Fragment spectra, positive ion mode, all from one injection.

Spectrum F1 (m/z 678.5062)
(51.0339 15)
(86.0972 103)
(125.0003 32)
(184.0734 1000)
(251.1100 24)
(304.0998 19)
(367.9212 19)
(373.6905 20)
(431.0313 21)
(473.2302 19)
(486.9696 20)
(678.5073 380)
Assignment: [M+H]+ of PC 28:0, C36H72NO8P (rule-based lipid annotation). It comes off at 16.2 min.
Peaks:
- m/z 86.0972 C5H12N+
- m/z 678.5073 precursor

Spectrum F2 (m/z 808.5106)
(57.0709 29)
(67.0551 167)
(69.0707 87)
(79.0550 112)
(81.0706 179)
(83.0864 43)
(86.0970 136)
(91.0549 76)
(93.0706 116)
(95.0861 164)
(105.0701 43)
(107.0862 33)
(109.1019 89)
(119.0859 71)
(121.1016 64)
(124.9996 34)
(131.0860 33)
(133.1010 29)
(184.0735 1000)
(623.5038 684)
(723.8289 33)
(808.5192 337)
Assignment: Level 3: PS 38:6 | C44H74NO10P | [M+H]+. It comes off at 16.2 min.
Peaks:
- m/z 67.0551 C5H7+
- m/z 69.0707 C5H9+
- m/z 79.0550 C6H7+
- m/z 81.0706 C6H9+
- m/z 83.0864 C6H11+
- m/z 91.0549 C7H7+
- m/z 93.0706 C7H9+
- m/z 95.0861 C7H11+
- m/z 105.0701 C8H9+
- m/z 109.1019 C8H13+
- m/z 119.0859 C9H11+
- m/z 121.1016 C9H13+
- m/z 808.5192 precursor

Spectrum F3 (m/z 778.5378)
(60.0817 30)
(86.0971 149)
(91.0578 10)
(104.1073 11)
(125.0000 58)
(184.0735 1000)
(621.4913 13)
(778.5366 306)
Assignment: phosphatidylcholine; PC 36:6; C44H76NO8P; [M+H]+. It comes off at 16.0 min.
Peaks:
- m/z 86.0971 C5H12N+
- m/z 125.0000 C2H6O4P+
- m/z 778.5366 precursor

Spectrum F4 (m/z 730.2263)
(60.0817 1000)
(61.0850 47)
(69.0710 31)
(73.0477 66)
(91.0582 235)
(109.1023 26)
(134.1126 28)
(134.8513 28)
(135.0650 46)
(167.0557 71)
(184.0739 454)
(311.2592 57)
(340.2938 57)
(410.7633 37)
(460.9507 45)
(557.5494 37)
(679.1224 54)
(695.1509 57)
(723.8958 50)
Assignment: Unassigned. It comes off at 16.1 min.

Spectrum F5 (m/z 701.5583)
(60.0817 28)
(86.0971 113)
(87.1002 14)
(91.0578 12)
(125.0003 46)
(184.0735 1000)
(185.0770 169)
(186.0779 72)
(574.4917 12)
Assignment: SM 34:2;O2, C39H77N2O6P, [M+H]+; sphingomyelin by its class-specific fragments. It comes off at 16.5 min.
Peaks:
- m/z 86.0971 C5H12N+
- m/z 125.0003 C2H6O4P+

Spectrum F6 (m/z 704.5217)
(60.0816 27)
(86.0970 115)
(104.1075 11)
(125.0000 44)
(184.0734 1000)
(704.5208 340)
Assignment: [M+H]+ of PC 30:1, C38H74NO8P (rule-based lipid annotation). It comes off at 16.3 min.
Peaks:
- m/z 86.0970 C5H12N+
- m/z 125.0000 C2H6O4P+
- m/z 704.5208 precursor

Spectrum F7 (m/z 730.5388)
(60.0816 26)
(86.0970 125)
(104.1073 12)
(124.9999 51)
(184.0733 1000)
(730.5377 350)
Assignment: [M+H]+ of PC 32:2, C40H76NO8P (rule-based lipid annotation). It comes off at 16.5 min.
Peaks:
- m/z 86.0970 C5H12N+
- m/z 124.9999 C2H6O4P+
- m/z 730.5377 precursor

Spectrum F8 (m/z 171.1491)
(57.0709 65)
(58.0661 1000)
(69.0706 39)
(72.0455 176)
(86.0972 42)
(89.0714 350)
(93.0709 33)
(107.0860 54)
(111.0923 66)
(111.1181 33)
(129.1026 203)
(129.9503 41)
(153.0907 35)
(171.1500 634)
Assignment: Composition C9H19N2O+; not identified further. Estimated probability 1.00. It comes off at 16.1 min.
Peaks:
- m/z 57.0709 C4H9+ (C5H10N2O lost)
- m/z 58.0661 C3H8N+ (C6H11NO lost)
- m/z 72.0455 C3H6NO+ (C6H13N lost)
- m/z 86.0972 C5H12N+ (C4H7NO lost)
- m/z 89.0714 C3H9N2O+ (C6H10 lost)
- m/z 107.0860 C8H11+ (CH8N2O lost)
- m/z 111.0923 C6H11N2+ (C3H8O lost)
- m/z 129.1026 C6H13N2O+ (C3H6 lost)
- m/z 171.1500 precursor

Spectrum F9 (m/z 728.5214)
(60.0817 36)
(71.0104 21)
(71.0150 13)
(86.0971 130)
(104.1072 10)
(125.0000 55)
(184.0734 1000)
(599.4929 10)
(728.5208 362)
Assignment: [M+H]+ of PC 32:3, C40H74NO8P (rule-based lipid annotation). Only the total of carbons and double bonds is known. It comes off at 16.4 min.
Peaks:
- m/z 86.0971 C5H12N+
- m/z 125.0000 C2H6O4P+
- m/z 728.5208 precursor

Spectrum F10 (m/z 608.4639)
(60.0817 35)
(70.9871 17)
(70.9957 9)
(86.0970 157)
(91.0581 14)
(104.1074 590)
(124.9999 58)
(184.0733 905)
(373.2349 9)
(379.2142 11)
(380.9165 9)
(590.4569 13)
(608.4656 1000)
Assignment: Level 3: LPC 24:0 | C32H66NO7P | [M+H]+. Branching and the place of the chain on the backbone are not determined. It comes off at 16.5 min.
Peaks:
- m/z 86.0970 C5H12N+
- m/z 104.1074 C5H14NO+
- m/z 124.9999 C2H6O4P+
- m/z 608.4656 precursor

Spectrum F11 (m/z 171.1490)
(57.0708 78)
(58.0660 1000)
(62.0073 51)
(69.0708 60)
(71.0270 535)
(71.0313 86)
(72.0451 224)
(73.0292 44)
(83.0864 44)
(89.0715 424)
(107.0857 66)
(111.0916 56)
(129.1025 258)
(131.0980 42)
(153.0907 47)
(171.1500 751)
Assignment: Composition C9H19N2O+; not identified further. Estimated probability 1.00. It comes off at 16.4 min.
Peaks:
- m/z 57.0708 C4H9+ (C5H10N2O lost)
- m/z 58.0660 C3H8N+ (C6H11NO lost)
- m/z 69.0708 C5H9+ (C4H10N2O lost)
- m/z 72.0451 C3H6NO+ (C6H13N lost)
- m/z 83.0864 C6H11+ (C3H8N2O lost)
- m/z 89.0715 C3H9N2O+ (C6H10 lost)
- m/z 107.0857 C8H11+ (CH8N2O lost)
- m/z 111.0916 C6H11N2+ (C3H8O lost)
- m/z 129.1025 C6H13N2O+ (C3H6 lost)
- m/z 171.1500 precursor

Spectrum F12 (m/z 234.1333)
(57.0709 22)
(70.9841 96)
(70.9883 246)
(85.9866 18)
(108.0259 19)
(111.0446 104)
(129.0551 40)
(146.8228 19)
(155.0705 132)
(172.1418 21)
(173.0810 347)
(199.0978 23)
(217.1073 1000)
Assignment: Composition C10H20NO5+; not identified further. Estimated probability 1.00. It comes off at 16.3 min.
Peaks:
- m/z 111.0446 C6H7O2+ (C4H13NO3 lost)
- m/z 155.0705 C8H11O3+ (C2H9NO2 lost)
- m/z 173.0810 C8H13O4+ (C2H7NO lost)
- m/z 217.1073 C10H17O5+ (NH3 lost)

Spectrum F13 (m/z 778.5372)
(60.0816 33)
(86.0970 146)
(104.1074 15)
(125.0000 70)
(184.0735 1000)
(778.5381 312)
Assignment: phosphatidylcholine; PC 36:6; C44H76NO8P; [M+H]+. It comes off at 16.2 min.
Peaks:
- m/z 86.0970 C5H12N+
- m/z 125.0000 C2H6O4P+
- m/z 778.5381 precursor

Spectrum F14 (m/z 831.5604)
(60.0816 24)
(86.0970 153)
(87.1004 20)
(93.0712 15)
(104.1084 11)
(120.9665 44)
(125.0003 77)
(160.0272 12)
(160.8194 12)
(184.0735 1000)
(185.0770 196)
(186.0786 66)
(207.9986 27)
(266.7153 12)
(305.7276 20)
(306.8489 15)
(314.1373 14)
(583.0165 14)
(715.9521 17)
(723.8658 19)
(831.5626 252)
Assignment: Unassigned. It comes off at 16.1 min.

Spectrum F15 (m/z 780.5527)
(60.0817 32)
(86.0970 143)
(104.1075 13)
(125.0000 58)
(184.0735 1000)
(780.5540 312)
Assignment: Composition C42H80NNaO8P+; not identified further. This ion alone may not settle the call. Estimated probability 0.91. It comes off at 16.5 min.
Peaks:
- m/z 86.0970 C5H12N+
- m/z 780.5540 precursor

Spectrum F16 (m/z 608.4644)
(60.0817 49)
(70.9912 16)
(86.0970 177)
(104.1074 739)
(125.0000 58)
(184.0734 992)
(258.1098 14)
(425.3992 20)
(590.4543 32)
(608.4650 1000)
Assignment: LPC 24:0, C32H66NO7P, [M+H]+; lysophosphatidylcholine by its class-specific fragments. It comes off at 16.1 min.
Peaks:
- m/z 60.0817 C3H10N+
- m/z 86.0970 C5H12N+
- m/z 104.1074 C5H14NO+
- m/z 125.0000 C2H6O4P+
- m/z 608.4650 precursor

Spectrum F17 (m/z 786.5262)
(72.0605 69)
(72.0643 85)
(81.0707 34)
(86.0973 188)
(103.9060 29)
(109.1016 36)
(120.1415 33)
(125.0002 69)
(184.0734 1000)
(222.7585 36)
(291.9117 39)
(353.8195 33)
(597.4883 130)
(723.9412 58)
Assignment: Composition C40H78NNaO10P+; not identified further. This ion alone may not settle the call. Estimated probability 0.96. It comes off at 16.0 min.
Peaks:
- m/z 86.0973 C5H12N+

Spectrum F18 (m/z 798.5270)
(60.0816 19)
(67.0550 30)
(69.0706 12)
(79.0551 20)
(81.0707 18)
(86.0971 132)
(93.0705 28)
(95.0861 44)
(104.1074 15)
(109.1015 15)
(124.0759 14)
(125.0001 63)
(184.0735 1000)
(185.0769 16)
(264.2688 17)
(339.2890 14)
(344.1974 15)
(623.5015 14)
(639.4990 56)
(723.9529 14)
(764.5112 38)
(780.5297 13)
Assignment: Unassigned. It comes off at 16.1 min.

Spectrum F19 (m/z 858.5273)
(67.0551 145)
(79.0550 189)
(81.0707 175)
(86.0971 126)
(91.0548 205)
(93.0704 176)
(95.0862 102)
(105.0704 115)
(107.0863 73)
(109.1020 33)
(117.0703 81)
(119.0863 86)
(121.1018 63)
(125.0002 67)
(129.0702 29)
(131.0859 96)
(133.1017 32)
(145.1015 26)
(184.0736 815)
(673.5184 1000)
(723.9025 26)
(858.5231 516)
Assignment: [M+H]+ of PS 42:9, C48H76NO10P (rule-based lipid annotation). It comes off at 16.2 min.
Peaks:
- m/z 67.0551 C5H7+
- m/z 79.0550 C6H7+
- m/z 81.0707 C6H9+
- m/z 91.0548 C7H7+
- m/z 93.0704 C7H9+
- m/z 95.0862 C7H11+
- m/z 105.0704 C8H9+
- m/z 107.0863 C8H11+
- m/z 117.0703 C9H9+
- m/z 119.0863 C9H11+
- m/z 121.1018 C9H13+
- m/z 131.0859 C10H11+
- m/z 858.5231 precursor

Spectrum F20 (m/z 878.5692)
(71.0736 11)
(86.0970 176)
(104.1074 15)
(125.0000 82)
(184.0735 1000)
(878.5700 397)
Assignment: Fragments are those of a phosphatidylcholine. Mass fits PC 44:12, C52H80NO8P, as [M+H]+. It comes off at 16.2 min.
Peaks:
- m/z 86.0970 C5H12N+
- m/z 125.0000 C2H6O4P+
- m/z 878.5700 precursor

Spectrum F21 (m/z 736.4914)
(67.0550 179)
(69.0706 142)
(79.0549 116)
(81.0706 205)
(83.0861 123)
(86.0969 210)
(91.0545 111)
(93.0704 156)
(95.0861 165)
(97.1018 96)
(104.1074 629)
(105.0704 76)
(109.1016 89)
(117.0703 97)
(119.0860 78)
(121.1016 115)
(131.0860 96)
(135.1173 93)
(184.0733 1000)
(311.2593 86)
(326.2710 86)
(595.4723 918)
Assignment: Composition C41H71NO8P+; not identified further. Estimated probability 0.99. It comes off at 16.3 min.
Peaks:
- m/z 67.0550 C5H7+
- m/z 69.0706 C5H9+
- m/z 79.0549 C6H7+
- m/z 81.0706 C6H9+
- m/z 83.0861 C6H11+
- m/z 86.0969 C5H12N+
- m/z 91.0545 C7H7+
- m/z 93.0704 C7H9+
- m/z 95.0861 C7H11+
- m/z 97.1018 C7H13+
- m/z 104.1074 C5H14NO+
- m/z 105.0704 C8H9+
- m/z 109.1016 C8H13+
- m/z 117.0703 C9H9+
- m/z 119.0860 C9H11+
- m/z 121.1016 C9H13+
- m/z 131.0860 C10H11+
- m/z 135.1173 C10H15+
- m/z 311.2593 C19H35O3+
- m/z 326.2710 C19H36NO3+

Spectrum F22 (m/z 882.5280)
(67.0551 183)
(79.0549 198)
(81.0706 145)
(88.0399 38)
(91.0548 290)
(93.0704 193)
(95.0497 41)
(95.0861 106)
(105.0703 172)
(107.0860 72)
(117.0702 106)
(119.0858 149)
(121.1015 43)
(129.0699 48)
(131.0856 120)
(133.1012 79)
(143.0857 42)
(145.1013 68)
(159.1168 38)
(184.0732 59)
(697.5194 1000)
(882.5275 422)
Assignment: [M+H]+ of PS 44:11, C50H76NO10P (rule-based lipid annotation). Sum composition; the individual chains are not resolved. It comes off at 16.1 min.
Peaks:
- m/z 67.0551 C5H7+
- m/z 79.0549 C6H7+
- m/z 81.0706 C6H9+
- m/z 91.0548 C7H7+
- m/z 93.0704 C7H9+
- m/z 95.0497 C6H7O+
- m/z 95.0861 C7H11+
- m/z 105.0703 C8H9+
- m/z 107.0860 C8H11+
- m/z 117.0702 C9H9+
- m/z 119.0858 C9H11+
- m/z 121.1015 C9H13+
- m/z 129.0699 C10H9+
- m/z 131.0856 C10H11+
- m/z 133.1012 C10H13+
- m/z 143.0857 C11H11+
- m/z 145.1013 C11H13+
- m/z 882.5275 precursor

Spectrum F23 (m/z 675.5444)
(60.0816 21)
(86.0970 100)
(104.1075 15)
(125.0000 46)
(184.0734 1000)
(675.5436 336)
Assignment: SM 32:1;O2, C37H75N2O6P, [M+H]+; sphingomyelin by its class-specific fragments. Only the total of carbons and double bonds is known. It comes off at 16.3 min.
Peaks:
- m/z 86.0970 C5H12N+
- m/z 125.0000 C2H6O4P+
- m/z 675.5436 precursor

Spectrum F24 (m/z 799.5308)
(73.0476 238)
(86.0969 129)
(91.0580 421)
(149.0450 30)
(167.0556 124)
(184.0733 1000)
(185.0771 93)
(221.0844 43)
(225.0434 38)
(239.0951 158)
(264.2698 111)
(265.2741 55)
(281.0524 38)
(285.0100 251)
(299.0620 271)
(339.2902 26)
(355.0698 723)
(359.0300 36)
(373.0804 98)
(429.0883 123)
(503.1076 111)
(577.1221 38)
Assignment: No confident match or formula. It comes off at 16.4 min.

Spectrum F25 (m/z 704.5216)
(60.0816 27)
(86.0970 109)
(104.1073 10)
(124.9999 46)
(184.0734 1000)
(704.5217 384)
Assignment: PC 30:1, C38H74NO8P, [M+H]+; phosphatidylcholine by its class-specific fragments. It comes off at 16.5 min.
Peaks:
- m/z 86.0970 C5H12N+
- m/z 124.9999 C2H6O4P+
- m/z 704.5217 precursor

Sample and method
Source: Mus musculus
Mass spectrometer: Q Exactive
Genotype: wild type
Method: reverse phase LC, Q Exactive, positive mode
Extract: chloroform lipid extract, 3x diluted
Material: whole brain
Title: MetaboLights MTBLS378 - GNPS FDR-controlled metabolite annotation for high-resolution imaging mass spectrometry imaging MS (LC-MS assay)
Tags: GNPS Metabolomics MetaboLights
MassIVE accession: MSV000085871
